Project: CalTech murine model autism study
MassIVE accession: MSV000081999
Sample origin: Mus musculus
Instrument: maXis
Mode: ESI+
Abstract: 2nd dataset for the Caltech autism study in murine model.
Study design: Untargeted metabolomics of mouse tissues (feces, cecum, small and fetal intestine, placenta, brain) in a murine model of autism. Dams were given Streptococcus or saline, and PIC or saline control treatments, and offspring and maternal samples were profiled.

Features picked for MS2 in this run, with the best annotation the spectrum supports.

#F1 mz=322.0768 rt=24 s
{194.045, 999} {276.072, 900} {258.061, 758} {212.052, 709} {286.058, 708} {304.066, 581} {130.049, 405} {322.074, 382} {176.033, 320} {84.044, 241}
Fragments: 276.072 C10H14NO8+, 258.061 C10H12NO7+, 194.045 C9H8NO4+. Ion C11H16NO10+, likely [M+H]+ of C11H15NO10; structure open. Estimated probability 0.94.
Candidates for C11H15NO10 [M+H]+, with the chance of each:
- O=C(O)CCC(NC(=O)CC(O)(CC(=O)O)C(=O)O)C(=O)O 0.37
- O=C(O)CCC(NC(=O)C(O)(CC(=O)O)CC(=O)O)C(=O)O 0.11
- NC(CCC(=O)O)C(=O)OC(CC(=O)O)(CC(=O)O)C(=O)O 0.06
- something else 0.46

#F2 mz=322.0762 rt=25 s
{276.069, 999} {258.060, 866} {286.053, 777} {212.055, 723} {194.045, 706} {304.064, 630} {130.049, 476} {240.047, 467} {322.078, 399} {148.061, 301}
Fragment formulas: 286.053 C11H12NO8+, 276.069 C10H14NO8+, 258.060 C10H12NO7+, 212.055 C9H10NO5+. Ion C11H16NO10+, likely [M+H]+ of C11H15NO10; structure open. Estimated probability 0.95.
Candidates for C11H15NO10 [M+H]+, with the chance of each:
- O=C(O)CCC(NC(=O)CC(O)(CC(=O)O)C(=O)O)C(=O)O 0.37
- O=C(O)CCC(NC(=O)C(O)(CC(=O)O)CC(=O)O)C(=O)O 0.11
- NC(CCC(=O)O)C(=O)OC(CC(=O)O)(CC(=O)O)C(=O)O 0.06
- something else 0.46

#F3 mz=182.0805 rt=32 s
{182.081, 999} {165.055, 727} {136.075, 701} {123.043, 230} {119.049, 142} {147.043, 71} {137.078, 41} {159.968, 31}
Fragments: 165.055 C9H9O3+, 136.075 C8H10NO+, 123.043 C7H7O2+, 119.049 C8H7O+. Level 2: Tyrosine | C9H11NO3 | [M+H]+ | NC(Cc1ccc(O)cc1)C(=O)O Stereochemistry is not determined.

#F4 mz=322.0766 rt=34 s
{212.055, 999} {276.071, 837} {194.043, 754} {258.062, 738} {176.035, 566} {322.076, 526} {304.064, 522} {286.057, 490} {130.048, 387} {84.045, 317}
Main product ions: 276.071 C10H14NO8+, 212.055 C9H10NO5+. Ion C11H16NO10+, likely [M+H]+ of C11H15NO10; structure open. Estimated probability 0.96.
Candidates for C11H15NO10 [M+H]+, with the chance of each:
- O=C(O)CCC(NC(=O)CC(O)(CC(=O)O)C(=O)O)C(=O)O 0.37
- O=C(O)CCC(NC(=O)C(O)(CC(=O)O)CC(=O)O)C(=O)O 0.11
- NC(CCC(=O)O)C(=O)OC(CC(=O)O)(CC(=O)O)C(=O)O 0.06
- something else 0.46

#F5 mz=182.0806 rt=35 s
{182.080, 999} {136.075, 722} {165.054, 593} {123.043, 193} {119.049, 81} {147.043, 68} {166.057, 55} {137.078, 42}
Fragment formulas: 165.054 C9H9O3+, 147.043 C9H7O2+, 136.075 C8H10NO+, 123.043 C7H7O2+, 119.049 C8H7O+. Level 2: Tyrosine | C9H11NO3 | [M+H]+ | NC(Cc1ccc(O)cc1)C(=O)O A positional isomer or stereoisomer could give the same spectrum. Belongs to Carboxylic acids and derivatives.

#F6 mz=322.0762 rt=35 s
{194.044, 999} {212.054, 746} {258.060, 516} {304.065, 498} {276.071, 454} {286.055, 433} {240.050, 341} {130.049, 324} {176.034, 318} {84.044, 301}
Main product ions: 212.054 C9H10NO5+, 194.044 C9H8NO4+. Ion formula C11H16NO10+; adduct and structure open. Estimated probability 1.00.

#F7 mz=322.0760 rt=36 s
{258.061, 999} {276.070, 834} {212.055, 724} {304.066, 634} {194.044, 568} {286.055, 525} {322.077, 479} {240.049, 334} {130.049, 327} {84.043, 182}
Fragments: 304.066 C11H14NO9+, 276.070 C10H14NO8+, 258.061 C10H12NO7+, 212.055 C9H10NO5+. Ion formula C11H16NO10+; adduct and structure open. Likely class: Carboxylic acids and derivatives. Estimated probability 1.00.

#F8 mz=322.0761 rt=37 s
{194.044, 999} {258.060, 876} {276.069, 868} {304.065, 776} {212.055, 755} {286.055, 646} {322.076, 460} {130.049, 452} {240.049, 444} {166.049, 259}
Peaks explained: 304.065 C11H14NO9+, 276.069 C10H14NO8+, 258.060 C10H12NO7+, 194.044 C9H8NO4+. Ion formula C11H16NO10+; adduct and structure open. Likely class: Carboxylic acids and derivatives. Estimated probability 1.00.

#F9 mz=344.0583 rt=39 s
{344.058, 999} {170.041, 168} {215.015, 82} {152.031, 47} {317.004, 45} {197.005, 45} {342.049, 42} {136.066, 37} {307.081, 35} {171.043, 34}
Fragments: 215.015 C6H8NaO7+, 197.005 C6H6NaO6+, 170.041 C5H9NNaO4+, 152.031 C5H7NNaO3+. Ion formula C11H15NNaO10+; adduct and structure open. Likely class: Carboxylic acids and derivatives. Estimated probability 0.94.

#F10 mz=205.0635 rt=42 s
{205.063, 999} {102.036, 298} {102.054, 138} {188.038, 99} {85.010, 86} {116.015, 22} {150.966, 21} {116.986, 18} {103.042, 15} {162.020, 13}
Assigned ions: 188.038 C7H10NO3S+, 102.054 C4H8NO2+, 102.036 C4H8NS+. Ion C7H13N2O3S+, likely [M+H]+ of C7H12N2O3S; structure open. Estimated probability 0.84.
Candidates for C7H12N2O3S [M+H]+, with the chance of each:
- 2-[(2-methyl-1,3-thiazolidine-4-carbonyl)amino]acetic acid, CC1NC(C(=O)NCC(=O)O)CS1 0.30
- something else 0.70

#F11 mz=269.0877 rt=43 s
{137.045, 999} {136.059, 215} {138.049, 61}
[M+H]+ of C10H12N4O5: Inosine, O=c1nc[nH]c2c1ncn2C1OC(CO)C(O)C1O. Likely class: Purine nucleosides. Estimated probability 0.91.
Candidates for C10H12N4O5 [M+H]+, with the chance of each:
- Inosine, O=c1nc[nH]c2c1ncn2C1OC(CO)C(O)C1O 0.91
- something else 0.09

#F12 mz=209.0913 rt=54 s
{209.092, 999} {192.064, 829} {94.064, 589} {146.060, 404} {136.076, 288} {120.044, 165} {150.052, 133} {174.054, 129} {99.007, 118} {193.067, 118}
The precursor loses H3N (ammonia) to 192.064. C10H12N2O3, [M+H]+: Kynurenine or an isomer (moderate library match). c1(C(=O)CC(N)C(=O)O)ccccc1N

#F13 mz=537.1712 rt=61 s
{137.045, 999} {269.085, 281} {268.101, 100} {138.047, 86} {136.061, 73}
Fragments: 269.085 C9H17O9+, 137.045 C5H5N4O+. Ion formula C20H25N8O10+; adduct and structure open. Likely class: Purine nucleosides. Estimated probability 0.91.
Candidates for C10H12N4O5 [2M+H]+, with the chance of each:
- Inosine, O=c1nc[nH]c2c1ncn2C1OC(CO)C(O)C1O 0.30
- something else 0.70

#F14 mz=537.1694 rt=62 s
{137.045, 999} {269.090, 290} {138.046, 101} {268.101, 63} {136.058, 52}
Ion formula C20H25N8O10+; adduct and structure open. Likely class: Purine nucleosides. Estimated probability 0.91.
Candidates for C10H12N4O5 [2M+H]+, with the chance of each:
- Inosine, O=c1nc[nH]c2c1ncn2C1OC(CO)C(O)C1O 0.30
- something else 0.70

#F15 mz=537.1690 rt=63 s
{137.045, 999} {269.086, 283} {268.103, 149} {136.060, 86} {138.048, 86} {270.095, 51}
Fragments: 270.095 C12H16NO6+, 137.045 C5H5N4O+, 136.060 C4H10NO4+. Ion formula C20H25N8O10+; adduct and structure open. Likely class: Purine nucleosides. Estimated probability 0.91.
Candidates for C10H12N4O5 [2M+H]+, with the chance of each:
- Inosine, O=c1nc[nH]c2c1ncn2C1OC(CO)C(O)C1O 0.30
- something else 0.70

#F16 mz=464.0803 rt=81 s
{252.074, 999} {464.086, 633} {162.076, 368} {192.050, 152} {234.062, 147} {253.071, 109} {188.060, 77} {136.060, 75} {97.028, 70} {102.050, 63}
Fragments: 136.060 C4H10NO4+, 97.028 C5H5O2+. [M+H]+ of C14H18N5O11P. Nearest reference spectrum 2-[[9-[(2S,3S,4R,5R)-3,4-dihydroxy-5-(phosphonooxymethyl)oxolan-2-yl]purin-6-yl]amino]butanedioic acid, C(OP(=O)(O)O)C1OC(n2cnc3c(NC(CC(=O)O)C(=O)O)ncnc32)C(O)C1O; the fit is partial, so an isomer is as likely.

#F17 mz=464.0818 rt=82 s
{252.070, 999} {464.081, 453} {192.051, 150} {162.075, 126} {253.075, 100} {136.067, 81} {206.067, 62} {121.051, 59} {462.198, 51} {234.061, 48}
[M+H]+ of C14H18N5O11P. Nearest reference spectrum 2-[[9-[(2S,3S,4R,5R)-3,4-dihydroxy-5-(phosphonooxymethyl)oxolan-2-yl]purin-6-yl]amino]butanedioic acid, O=C(O)CC(Nc1ncnc2c1ncn2C1OC(COP(=O)(O)O)C(O)C1O)C(=O)O; the fit is partial, so an isomer is as likely.

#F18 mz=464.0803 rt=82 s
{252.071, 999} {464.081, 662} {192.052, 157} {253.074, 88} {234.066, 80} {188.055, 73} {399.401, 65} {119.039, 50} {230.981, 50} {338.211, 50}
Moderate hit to 2-[[9-[(2S,3S,4R,5R)-3,4-dihydroxy-5-(phosphonooxymethyl)oxolan-2-yl]purin-6-yl]amino]butanedioic acid, O=C(O)CC(Nc1ncnc2c1ncn2C1OC(COP(=O)(O)O)C(O)C1O)C(=O)O; C14H18N5O11P as [M+H]+. The formula is firmer than the structure. Belongs to Nucleosides, nucleotides, and analogues > Purine nucleotides.

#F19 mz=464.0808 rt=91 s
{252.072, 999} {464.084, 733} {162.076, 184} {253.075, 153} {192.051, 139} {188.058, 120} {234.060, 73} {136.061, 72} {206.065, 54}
Fragments: 192.051 C7H6N5O2+, 162.076 C6H12NO4+. 2-[[9-[(2S,3S,4R,5R)-3,4-dihydroxy-5-(phosphonooxymethyl)oxolan-2-yl]purin-6-yl]amino]butanedioic acid, C14H18N5O11P, [M+H]+, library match (level 2). SMILES n1cn(C2OC(COP(=O)(O)O)C(O)C2O)c2ncnc(NC(CC(=O)O)C(=O)O)c12 No standard was run, so an isomer is possible. Compound class: Nucleosides, nucleotides, and analogues / Purine nucleotides.

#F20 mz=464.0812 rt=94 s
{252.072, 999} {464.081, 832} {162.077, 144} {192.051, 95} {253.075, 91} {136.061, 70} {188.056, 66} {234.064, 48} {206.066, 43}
Diagnostic: 136.061 protonated adenine. Putatively 2-[[9-[(2S,3S,4R,5R)-3,4-dihydroxy-5-(phosphonooxymethyl)oxolan-2-yl]purin-6-yl]amino]butanedioic acid (C14H18N5O11P, [M+H]+): OC(=O)C(CC(=O)O)Nc1ncnc2c1ncn2C1OC(COP(=O)(O)O)C(O)C1O Regioisomers cannot be ruled out by MS2. Compound class: Nucleosides, nucleotides, and analogues > Purine nucleotides.

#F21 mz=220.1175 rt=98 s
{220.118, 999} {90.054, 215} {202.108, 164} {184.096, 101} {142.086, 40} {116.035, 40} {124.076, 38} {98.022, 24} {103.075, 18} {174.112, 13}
The precursor loses H2O (water) to 202.108, H4O2 (two waters) to 184.096. C9H17NO5, seen as [M+H]+. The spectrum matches pantothenic acid, CC(C)(CO)C(O)C(=O)NCCC(=O)O (MSI level 2). Belongs to Organic oxygen compounds > Organooxygen compounds.

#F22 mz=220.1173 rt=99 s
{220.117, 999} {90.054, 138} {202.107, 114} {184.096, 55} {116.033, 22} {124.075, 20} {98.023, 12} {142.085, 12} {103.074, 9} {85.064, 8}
Losses: H2O (water) to 202.107, H4O2 (two waters) to 184.096. C9H17NO5, seen as [M+H]+. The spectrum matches pantothenic acid, CC(C)(CO)C(O)C(=O)NCCC(=O)O (MSI level 2). (Organic oxygen compounds / Organooxygen compounds)

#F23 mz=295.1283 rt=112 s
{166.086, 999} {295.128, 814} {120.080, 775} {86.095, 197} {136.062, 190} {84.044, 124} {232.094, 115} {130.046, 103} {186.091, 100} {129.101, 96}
Fragment formulas: 166.086 C9H12NO2+, 120.080 C8H10N+. [M+H]+ of C14H18N2O5: Glutamylphenylalanine, NC(CCC(=O)NC(Cc1ccccc1)C(=O)O)C(=O)O. Likely class: Carboxylic acids and derivatives. Estimated probability 1.00.
Candidates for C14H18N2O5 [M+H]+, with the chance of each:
- Glutamylphenylalanine, NC(CCC(=O)NC(Cc1ccccc1)C(=O)O)C(=O)O 1.00
- something else 0.00

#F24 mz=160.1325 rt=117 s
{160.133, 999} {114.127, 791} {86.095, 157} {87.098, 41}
Ion formula C8H18NO2+; adduct and structure open. Estimated probability 1.00.

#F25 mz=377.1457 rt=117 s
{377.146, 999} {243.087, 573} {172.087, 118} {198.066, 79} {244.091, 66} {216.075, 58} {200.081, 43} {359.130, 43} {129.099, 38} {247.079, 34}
Peaks explained: 200.081 C11H10N3O+, 198.066 C11H8N3O+. Level 3: C17H20N4O6 | [M+H]+ | Riboflavin or isomer | Cc1cc2nc3c(O)nc(=O)nc-3n(CC(O)C(O)C(O)CO)c2cc1C

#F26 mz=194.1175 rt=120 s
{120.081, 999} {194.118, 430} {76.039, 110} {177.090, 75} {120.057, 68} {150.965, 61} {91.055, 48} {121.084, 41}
Main product ions: 177.090 C11H13O2+, 120.081 C8H10N+, 91.055 C7H7+, 76.039 C2H6NO2+. Ion C11H16NO2+, likely [M+H]+ of C11H15NO2; structure open. Estimated probability 0.92.

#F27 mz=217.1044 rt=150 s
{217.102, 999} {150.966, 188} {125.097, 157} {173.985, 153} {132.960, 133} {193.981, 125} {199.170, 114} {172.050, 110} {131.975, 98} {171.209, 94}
Unassigned.

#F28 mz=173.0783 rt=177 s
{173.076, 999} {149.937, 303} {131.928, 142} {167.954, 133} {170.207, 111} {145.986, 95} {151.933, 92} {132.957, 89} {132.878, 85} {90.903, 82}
No annotation.

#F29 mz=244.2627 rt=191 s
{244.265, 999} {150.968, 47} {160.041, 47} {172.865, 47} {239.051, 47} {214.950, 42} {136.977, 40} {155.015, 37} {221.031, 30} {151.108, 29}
Not annotated.

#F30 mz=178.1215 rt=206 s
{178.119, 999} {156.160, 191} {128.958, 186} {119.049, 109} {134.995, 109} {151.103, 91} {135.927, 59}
Unknown.

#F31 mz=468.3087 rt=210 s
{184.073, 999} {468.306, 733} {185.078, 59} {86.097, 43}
Main product ions: 184.073 C5H15NO4P+, 86.097 C5H12N+. Ion formula C22H47NO7P+; adduct and structure open. Likely class: Glycerophospholipids. Estimated probability 1.00.

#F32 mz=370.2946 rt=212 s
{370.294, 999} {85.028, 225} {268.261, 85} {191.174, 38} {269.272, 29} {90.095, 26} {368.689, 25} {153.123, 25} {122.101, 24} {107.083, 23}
Assigned ions: 268.261 C17H34NO+, 85.028 C4H5O2+. Level 3: CAR 14:1 | C21H39NO4 | [M+H]+.

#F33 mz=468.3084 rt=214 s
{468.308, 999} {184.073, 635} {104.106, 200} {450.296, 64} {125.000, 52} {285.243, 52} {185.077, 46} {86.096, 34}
Assigned ions: 450.296 C22H45NO6P+, 184.073 C5H15NO4P+, 125.000 C2H6O4P+, 104.106 C5H14NO+. Fragments are those of a lysophosphatidylcholine. Mass fits LPC 14:0, C22H46NO7P, as [M+H]+.

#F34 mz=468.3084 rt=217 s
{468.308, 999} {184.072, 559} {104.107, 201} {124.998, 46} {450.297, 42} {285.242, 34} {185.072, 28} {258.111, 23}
Peaks explained: 450.297 C22H45NO6P+, 285.242 C17H33O3+, 184.072 C5H15NO4P+, 104.107 C5H14NO+. [M+H]+ of LPC 14:0, C22H46NO7P (rule-based lipid annotation).

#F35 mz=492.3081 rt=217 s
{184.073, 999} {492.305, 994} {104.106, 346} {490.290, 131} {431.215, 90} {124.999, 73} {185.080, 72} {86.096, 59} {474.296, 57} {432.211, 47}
Peaks explained: 184.073 C5H15NO4P+, 124.999 C2H6O4P+, 104.106 C5H14NO+. lysophosphatidylcholine; LPC 16:2; C24H46NO7P; [M+H]+. The chain is known only by its carbons and double bonds.

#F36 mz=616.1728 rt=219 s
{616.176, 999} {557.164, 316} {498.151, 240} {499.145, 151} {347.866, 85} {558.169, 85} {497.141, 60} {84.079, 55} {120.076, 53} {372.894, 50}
No annotation.

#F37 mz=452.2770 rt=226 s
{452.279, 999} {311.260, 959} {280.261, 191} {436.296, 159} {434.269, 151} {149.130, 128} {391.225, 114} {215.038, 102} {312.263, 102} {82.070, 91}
Assigned ions: 391.225 C19H36O6P+, 280.261 C18H34NO+. LPE 16:1, C21H42NO7P, [M+H]+; lysophosphatidylethanolamine by its class-specific fragments. Double-bond position and branching are not determined.

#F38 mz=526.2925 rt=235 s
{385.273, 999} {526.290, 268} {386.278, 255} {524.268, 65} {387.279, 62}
Level 3: LPE 22:6 | C27H44NO7P | [M+H]+.
